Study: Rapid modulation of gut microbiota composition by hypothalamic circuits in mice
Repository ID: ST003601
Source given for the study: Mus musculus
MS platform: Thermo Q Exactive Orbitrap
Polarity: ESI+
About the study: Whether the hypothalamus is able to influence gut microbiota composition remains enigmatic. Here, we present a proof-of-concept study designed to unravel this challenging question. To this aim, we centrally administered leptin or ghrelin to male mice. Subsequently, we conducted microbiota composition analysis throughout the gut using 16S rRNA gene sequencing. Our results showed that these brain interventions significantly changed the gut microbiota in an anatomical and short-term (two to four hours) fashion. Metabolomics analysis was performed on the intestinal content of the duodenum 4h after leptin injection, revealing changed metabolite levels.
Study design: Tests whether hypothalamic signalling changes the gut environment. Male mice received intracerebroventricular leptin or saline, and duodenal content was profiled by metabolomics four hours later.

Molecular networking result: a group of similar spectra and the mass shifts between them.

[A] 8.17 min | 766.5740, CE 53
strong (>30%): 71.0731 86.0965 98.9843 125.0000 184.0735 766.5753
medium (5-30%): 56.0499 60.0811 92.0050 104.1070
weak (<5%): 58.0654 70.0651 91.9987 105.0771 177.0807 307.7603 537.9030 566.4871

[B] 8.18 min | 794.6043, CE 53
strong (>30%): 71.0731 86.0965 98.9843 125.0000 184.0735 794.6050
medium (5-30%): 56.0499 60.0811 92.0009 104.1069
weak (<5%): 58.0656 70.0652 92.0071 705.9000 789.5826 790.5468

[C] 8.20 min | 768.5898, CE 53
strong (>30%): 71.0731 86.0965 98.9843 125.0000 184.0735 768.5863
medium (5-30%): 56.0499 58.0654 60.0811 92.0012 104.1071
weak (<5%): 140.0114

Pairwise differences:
C to B: +26.0145, +C2H2
A to C: +2.0158, +H2

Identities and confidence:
C: Lipid: PC O-36:4 (C44H82NO7P, [M+H]+).
B: [M+H]+ of PC O-38:5, C46H84NO7P (rule-based lipid annotation).
A: Lipid: PC O-36:5 (C44H80NO7P, [M+H]+).
